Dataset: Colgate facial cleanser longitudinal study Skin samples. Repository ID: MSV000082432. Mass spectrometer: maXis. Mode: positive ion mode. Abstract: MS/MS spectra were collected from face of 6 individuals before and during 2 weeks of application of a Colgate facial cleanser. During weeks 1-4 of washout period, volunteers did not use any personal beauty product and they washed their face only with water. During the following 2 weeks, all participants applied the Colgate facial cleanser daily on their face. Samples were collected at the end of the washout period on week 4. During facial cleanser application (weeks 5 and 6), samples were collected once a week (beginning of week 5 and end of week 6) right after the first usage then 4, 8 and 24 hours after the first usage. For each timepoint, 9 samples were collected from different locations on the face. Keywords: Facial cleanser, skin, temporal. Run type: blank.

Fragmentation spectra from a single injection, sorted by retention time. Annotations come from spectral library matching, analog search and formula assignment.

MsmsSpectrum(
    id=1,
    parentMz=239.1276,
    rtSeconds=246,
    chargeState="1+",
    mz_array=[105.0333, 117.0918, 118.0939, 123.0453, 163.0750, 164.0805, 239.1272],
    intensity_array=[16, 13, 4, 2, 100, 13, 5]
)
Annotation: C13H19O4+; most likely C13H18O4 as [M+H]+. No structure assigned. Confidence 0.99.
Candidates for C13H18O4 [M+H]+, with the chance of each: 1-(2-hydroxypropoxy)propan-2-yl benzoate, CC(O)COCC(C)OC(=O)c1ccccc1 30% | 3-(3-hydroxypropoxy)propyl benzoate, O=C(OCCCOCCCO)c1ccccc1 12% | 2-(2-hydroxypropoxy)propyl benzoate, CC(O)COC(C)COC(=O)c1ccccc1 6% | 1-(1-hydroxypropan-2-yloxy)propan-2-yl benzoate, CC(CO)OCC(C)OC(=O)c1ccccc1 6% | 2-(1-hydroxypropan-2-yloxy)propyl benzoate, CC(CO)OC(C)COC(=O)c1ccccc1 3% | something else 43%
Annotated peaks: 105.0333: C7H5O+ | 117.0918: C6H13O2+ | 163.0750: C10H11O2+ loss of C3H8O2 | 239.1272: precursor

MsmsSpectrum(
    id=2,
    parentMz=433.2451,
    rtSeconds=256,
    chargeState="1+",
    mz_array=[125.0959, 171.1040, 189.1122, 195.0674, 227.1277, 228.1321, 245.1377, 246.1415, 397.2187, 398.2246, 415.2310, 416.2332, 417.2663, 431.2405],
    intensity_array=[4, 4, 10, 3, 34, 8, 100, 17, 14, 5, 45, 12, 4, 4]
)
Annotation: Ion formula probably C21H37O9+.
Annotated peaks: 125.0959: C8H13O+ | 189.1122: C9H17O4+ | 227.1277: C12H19O4+ | 245.1377: C12H21O5+ | 397.2187: C21H33O7+ loss of 2 H2O | 415.2310: C21H35O8+ loss of H2O

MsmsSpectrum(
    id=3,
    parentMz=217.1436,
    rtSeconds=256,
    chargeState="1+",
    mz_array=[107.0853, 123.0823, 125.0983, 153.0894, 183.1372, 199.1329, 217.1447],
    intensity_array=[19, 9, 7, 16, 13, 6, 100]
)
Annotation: C11H21O4+; most likely C11H20O4 as [M+H]+. No structure assigned. Confidence 0.82.
Candidates for C11H20O4 [M+H]+, with the chance of each: ethyl (2R)-2-(6-hydroxyhexyl)oxirane-2-carboxylate, CCOC(=O)C1(CCCCCCO)CO1 11% | something else 89%
Annotated peaks: 107.0853: C8H11+ | 153.0894: C9H13O2+ loss of C2H8O2 | 199.1329: C11H19O3+ loss of H2O | 217.1447: precursor

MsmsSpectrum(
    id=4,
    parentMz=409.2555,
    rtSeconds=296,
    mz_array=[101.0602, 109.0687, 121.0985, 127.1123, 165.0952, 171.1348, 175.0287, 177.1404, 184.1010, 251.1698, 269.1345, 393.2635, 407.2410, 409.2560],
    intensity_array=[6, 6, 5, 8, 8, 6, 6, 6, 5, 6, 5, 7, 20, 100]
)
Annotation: Not annotated.

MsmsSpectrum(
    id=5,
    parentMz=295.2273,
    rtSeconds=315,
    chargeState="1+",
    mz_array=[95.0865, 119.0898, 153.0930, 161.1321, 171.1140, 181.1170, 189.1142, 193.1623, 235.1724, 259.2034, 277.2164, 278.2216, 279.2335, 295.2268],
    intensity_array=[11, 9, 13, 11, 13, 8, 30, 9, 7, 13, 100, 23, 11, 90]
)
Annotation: The ion is C18H31O3+. Confidence 0.97.
Annotated peaks: 95.0865: C7H11+ | 161.1321: C12H17+ | 259.2034: C18H27O+ loss of 2 H2O | 277.2164: C18H29O2+ loss of H2O | 295.2268: precursor

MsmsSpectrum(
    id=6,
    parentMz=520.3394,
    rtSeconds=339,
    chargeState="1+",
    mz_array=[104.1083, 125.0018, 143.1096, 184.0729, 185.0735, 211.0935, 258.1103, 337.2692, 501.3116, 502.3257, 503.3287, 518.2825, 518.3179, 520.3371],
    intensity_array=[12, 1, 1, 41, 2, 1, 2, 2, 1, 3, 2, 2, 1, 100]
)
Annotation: LPC 18:2, C26H50NO7P, [M+H]+; lysophosphatidylcholine by its class-specific fragments. Double-bond position and branching are not determined.
Annotated peaks: 184.0729: C5H15NO4P+ | 502.3257: C26H49NO6P+ loss of H2O | 520.3371: precursor

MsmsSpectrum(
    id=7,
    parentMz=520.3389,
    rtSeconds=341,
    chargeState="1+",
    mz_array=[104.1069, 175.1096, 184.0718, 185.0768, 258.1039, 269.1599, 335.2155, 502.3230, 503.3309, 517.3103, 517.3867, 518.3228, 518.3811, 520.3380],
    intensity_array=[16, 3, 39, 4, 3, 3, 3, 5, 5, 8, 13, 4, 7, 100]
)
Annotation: LPC 18:2, C26H50NO7P, [M+H]+; lysophosphatidylcholine by its class-specific fragments. The chain is known only by its carbons and double bonds.
Annotated peaks: 104.1069: C5H14NO+ | 184.0718: C5H15NO4P+ | 520.3380: precursor

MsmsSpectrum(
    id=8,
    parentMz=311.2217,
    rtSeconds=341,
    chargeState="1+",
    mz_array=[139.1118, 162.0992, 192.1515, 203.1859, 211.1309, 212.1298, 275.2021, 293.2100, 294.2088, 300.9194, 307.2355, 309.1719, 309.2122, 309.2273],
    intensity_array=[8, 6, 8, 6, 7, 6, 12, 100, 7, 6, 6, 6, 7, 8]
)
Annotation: C18H31O4+; most likely C18H30O4 as [M+H]+. No structure assigned. Confidence 0.92.
Annotated peaks: 139.1118: C9H15O+ | 211.1309: C12H19O3+ | 275.2021: C18H27O2+ loss of 2 H2O | 293.2100: C18H29O3+ loss of H2O

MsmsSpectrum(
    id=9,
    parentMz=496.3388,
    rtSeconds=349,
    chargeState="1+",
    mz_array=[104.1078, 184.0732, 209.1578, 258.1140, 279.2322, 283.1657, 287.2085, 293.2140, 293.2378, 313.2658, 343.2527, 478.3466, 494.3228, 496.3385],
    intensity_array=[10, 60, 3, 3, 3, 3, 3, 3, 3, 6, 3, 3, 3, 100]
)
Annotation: Level 3: LPC 16:0 | C24H50NO7P | [M+H]+. Branching and the place of the chain on the backbone are not determined.
Annotated peaks: 104.1078: C5H14NO+ | 184.0732: C5H15NO4P+ | 283.1657: C12H28O5P+ | 496.3385: precursor

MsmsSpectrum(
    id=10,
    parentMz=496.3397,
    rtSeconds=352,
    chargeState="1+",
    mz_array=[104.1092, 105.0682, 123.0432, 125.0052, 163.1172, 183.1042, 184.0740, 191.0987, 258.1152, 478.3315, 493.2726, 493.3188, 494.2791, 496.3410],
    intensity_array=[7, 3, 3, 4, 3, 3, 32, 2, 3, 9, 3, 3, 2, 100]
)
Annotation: The ion is C24H51NO7P+. Likely class: Glycerophospholipids. Confidence 1.00.
Annotated peaks: 123.0432: C7H7O2+ | 478.3315: C24H49NO6P+ loss of H2O | 496.3410: precursor

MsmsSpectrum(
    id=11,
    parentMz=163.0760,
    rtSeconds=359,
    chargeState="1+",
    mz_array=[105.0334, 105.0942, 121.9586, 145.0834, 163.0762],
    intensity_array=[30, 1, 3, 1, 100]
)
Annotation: The ion is C10H11O2+. Possibly formed in the source. Confidence 0.99.
Annotated peaks: 105.0334: C7H5O+ loss of C3H6O | 163.0762: precursor

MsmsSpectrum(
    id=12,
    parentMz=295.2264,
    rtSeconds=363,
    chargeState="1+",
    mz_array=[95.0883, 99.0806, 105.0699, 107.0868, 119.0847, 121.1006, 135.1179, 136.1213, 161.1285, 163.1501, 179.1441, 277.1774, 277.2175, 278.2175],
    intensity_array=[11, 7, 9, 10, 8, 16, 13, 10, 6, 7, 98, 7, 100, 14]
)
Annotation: C18H31O3+; most likely C18H30O3 as [M+H]+. No structure assigned. Confidence 0.91.
Annotated peaks: 99.0806: C6H11O+ | 105.0699: C8H9+ | 119.0847: C9H11+ | 121.1006: C9H13+ | 135.1179: C10H15+ | 179.1441: C12H19O+ | 277.2175: C18H29O2+ loss of H2O

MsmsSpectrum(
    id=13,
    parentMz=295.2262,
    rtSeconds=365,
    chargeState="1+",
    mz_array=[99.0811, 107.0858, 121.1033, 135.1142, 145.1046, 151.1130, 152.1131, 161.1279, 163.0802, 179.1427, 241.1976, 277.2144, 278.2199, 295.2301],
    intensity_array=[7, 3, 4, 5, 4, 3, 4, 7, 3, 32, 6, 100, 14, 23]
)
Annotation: C18H31O3+; most likely C18H30O3 as [M+H]+. No structure assigned. Confidence 0.91.
Annotated peaks: 99.0811: C6H11O+ | 179.1427: C12H19O+ | 277.2144: C18H29O2+ loss of H2O

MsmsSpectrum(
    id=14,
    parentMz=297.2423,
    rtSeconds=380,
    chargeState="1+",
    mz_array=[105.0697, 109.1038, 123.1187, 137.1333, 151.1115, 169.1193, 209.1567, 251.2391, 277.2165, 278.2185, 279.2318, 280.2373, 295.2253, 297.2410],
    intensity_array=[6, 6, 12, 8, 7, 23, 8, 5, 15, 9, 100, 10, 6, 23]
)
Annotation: The ion is C18H33O3+. Confidence 0.99.
Annotated peaks: 105.0697: C8H9+ | 137.1333: C10H17+ | 151.1115: C10H15O+ | 279.2318: C18H31O2+ loss of H2O | 297.2410: precursor

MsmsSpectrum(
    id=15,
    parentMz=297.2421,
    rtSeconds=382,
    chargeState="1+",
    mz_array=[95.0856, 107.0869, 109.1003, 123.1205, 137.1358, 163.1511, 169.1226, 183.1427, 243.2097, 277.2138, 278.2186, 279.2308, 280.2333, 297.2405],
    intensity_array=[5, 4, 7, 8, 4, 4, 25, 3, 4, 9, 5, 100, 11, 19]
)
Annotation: The ion is C18H33O3+. Confidence 1.00.
Annotated peaks: 95.0856: C7H11+ | 109.1003: C8H13+ | 169.1226: C10H17O2+ | 243.2097: C18H27+ loss of 3 H2O | 279.2308: C18H31O2+ loss of H2O | 297.2405: precursor

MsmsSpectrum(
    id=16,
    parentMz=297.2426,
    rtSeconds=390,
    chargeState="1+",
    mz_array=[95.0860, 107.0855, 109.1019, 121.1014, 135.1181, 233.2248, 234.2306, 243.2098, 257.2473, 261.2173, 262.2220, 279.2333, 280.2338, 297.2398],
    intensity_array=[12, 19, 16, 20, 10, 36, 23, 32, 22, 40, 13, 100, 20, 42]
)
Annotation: The ion is C18H33O3+. Confidence 1.00.
Annotated peaks: 95.0860: C7H11+ | 107.0855: C8H11+ | 109.1019: C8H13+ | 121.1014: C9H13+ | 233.2248: C17H29+ loss of CH2O2 + H2O | 243.2098: C18H27+ loss of 3 H2O | 279.2333: C18H31O2+ loss of H2O | 297.2398: precursor

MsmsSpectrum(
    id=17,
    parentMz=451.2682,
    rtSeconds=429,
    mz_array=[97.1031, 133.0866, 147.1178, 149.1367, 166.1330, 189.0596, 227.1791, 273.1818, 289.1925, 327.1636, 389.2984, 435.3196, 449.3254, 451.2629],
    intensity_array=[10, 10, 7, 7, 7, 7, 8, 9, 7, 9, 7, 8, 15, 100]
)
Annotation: No annotation.

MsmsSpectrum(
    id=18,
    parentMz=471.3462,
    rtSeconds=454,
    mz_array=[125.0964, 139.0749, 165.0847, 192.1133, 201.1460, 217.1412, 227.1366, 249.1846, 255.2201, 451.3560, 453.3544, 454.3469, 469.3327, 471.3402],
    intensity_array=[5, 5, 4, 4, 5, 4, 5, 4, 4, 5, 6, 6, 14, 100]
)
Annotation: No annotation.

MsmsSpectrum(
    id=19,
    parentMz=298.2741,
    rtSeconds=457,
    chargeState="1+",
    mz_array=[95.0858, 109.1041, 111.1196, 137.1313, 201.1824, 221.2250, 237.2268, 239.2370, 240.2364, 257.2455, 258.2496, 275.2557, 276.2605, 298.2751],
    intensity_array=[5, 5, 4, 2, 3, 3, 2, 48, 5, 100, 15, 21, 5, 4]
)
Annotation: The ion is C18H36NO2+. Confidence 0.95.
Annotated peaks: 95.0858: C7H11+ | 239.2370: C16H31O+ loss of C2H5NO | 257.2455: C16H33O2+ loss of C2H3N | 298.2751: precursor

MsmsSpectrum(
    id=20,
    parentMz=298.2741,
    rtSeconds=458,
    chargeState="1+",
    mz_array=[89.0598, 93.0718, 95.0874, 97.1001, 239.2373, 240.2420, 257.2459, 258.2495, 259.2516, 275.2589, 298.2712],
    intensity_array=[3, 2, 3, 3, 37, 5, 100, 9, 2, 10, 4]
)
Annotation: The ion is C18H36NO2+. Confidence 0.95.
Annotated peaks: 239.2373: C16H31O+ loss of C2H5NO | 257.2459: C16H33O2+ loss of C2H3N | 298.2712: precursor

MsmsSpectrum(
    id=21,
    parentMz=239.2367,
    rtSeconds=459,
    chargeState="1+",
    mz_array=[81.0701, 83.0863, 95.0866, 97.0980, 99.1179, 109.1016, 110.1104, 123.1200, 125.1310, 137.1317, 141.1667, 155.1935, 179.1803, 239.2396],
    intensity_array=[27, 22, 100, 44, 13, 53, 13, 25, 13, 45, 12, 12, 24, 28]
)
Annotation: The ion is C16H31O+. Likely class: Fatty Acyls. Confidence 1.00.
Annotated peaks: 81.0701: C6H9+ | 83.0863: C6H11+ | 95.0866: C7H11+ | 99.1179: C7H15+ | 109.1016: C8H13+ | 125.1310: C9H17+ | 137.1317: C10H17+ | 179.1803: C13H23+ loss of C3H8O

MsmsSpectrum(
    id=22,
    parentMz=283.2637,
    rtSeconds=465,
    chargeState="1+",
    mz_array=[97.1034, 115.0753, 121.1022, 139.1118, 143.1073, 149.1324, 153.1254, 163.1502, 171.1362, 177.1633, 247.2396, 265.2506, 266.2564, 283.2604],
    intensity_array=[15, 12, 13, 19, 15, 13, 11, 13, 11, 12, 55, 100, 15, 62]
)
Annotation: The ion is C18H35O2+. Confidence 1.00.
Annotated peaks: 115.0753: C6H11O2+ | 121.1022: C9H13+ | 139.1118: C9H15O+ | 143.1073: C8H15O2+ | 149.1324: C11H17+ | 247.2396: C18H31+ loss of 2 H2O | 265.2506: C18H33O+ loss of H2O | 283.2604: precursor

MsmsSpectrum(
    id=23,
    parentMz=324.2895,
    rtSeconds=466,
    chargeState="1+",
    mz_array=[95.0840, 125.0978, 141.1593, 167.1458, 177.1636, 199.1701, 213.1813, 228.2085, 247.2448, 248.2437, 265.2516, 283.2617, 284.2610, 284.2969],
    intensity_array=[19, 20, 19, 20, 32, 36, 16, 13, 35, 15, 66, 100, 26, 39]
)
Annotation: The ion is C20H38NO2+. Confidence 0.94.
Annotated peaks: 177.1636: C13H21+ | 199.1701: C12H23O2+ | 265.2516: C18H33O+ loss of C2H5NO | 283.2617: C18H35O2+ loss of C2H3N

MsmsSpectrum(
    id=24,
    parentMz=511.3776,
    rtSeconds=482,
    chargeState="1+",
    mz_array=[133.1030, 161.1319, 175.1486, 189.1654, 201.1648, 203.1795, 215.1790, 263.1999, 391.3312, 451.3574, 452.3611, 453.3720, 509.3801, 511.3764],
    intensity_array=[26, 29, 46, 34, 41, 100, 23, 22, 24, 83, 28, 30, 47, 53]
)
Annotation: The ion is C33H51O4+. Likely class: Prenol lipids. Confidence 0.98.
Annotated peaks: 161.1319: C12H17+ | 175.1486: C13H19+ | 201.1648: C15H21+ | 203.1795: C15H23+ | 215.1790: C16H23+ | 263.1999: C17H27O2+ | 451.3574: C31H47O2+ loss of C2H4O2 | 453.3720: C31H49O2+ loss of C2H2O2 | 511.3764: precursor

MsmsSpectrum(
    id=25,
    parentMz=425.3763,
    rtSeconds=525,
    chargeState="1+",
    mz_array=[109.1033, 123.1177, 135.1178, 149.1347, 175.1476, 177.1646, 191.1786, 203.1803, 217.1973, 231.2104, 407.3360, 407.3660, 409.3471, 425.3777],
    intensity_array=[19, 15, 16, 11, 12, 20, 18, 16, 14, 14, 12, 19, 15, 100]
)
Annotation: The ion is C30H49O+. Confidence 0.99.
Annotated peaks: 123.1177: C9H15+ | 135.1178: C10H15+ | 175.1476: C13H19+ | 177.1646: C13H21+ | 191.1786: C14H23+ | 203.1803: C15H23+ | 231.2104: C17H27+ | 407.3660: C30H47+ loss of H2O | 409.3471: C29H45O+ loss of CH4 | 425.3777: precursor

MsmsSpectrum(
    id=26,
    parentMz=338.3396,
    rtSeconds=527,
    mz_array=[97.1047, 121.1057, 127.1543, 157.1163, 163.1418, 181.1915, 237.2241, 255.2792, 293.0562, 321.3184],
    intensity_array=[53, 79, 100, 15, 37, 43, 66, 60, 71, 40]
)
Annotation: Not annotated.

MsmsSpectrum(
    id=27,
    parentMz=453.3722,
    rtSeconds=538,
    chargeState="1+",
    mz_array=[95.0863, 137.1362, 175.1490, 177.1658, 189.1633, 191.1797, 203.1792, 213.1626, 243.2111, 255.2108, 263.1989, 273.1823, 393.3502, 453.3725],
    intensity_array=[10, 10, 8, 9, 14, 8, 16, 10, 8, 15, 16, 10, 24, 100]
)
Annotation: The ion is C31H49O2+. Confidence 0.92.
Annotated peaks: 95.0863: C7H11+ | 175.1490: C13H19+ | 189.1633: C14H21+ | 191.1797: C14H23+ | 203.1792: C15H23+ | 213.1626: C16H21+ | 243.2111: C18H27+ | 255.2108: C19H27+ | 263.1989: C17H27O2+ | 273.1823: C18H25O2+ | 393.3502: C29H45+ loss of C2H4O2 | 453.3725: precursor

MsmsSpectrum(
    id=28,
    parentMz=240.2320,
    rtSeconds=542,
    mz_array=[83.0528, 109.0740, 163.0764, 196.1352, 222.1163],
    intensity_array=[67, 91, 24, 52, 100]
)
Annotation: No confident match or formula.

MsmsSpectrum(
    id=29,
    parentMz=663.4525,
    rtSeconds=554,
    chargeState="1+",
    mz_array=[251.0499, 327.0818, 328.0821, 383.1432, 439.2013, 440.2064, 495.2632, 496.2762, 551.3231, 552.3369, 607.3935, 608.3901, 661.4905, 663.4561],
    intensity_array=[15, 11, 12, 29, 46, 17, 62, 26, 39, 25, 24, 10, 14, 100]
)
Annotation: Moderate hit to Tris(2,4-di-tert-butylphenyl)phosphate, CC(C)(C)c1ccc(OP(=O)(Oc2ccc(C(C)(C)C)cc2C(C)(C)C)Oc2ccc(C(C)(C)C)cc2C(C)(C)C)c(C(C)(C)C)c1; C42H63O4P as [M+H]+. The formula is firmer than the structure.
Annotated peaks: 383.1432: C22H24O4P+ | 439.2013: C26H32O4P+ | 495.2632: C30H40O4P+ | 607.3935: C38H56O4P+ loss of C4H8 | 663.4561: precursor

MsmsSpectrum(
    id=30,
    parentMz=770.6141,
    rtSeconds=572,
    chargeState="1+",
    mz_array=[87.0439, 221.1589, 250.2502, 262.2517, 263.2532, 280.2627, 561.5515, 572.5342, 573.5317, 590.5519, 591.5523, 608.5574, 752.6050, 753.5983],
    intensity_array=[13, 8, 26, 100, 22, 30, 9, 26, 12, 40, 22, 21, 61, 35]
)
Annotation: C44H84NO9+; most likely C44H83NO9 as [M+H]+. No structure assigned. Likely class: Sphingolipids. Confidence 0.95.
Annotated peaks: 87.0439: C4H7O2+ | 262.2517: C18H32N+ | 280.2627: C18H34NO+ | 590.5519: C38H72NO3+ | 591.5523: C42H71O+ | 608.5574: C38H74NO4+ | 752.6050: C44H82NO8+ loss of H2O
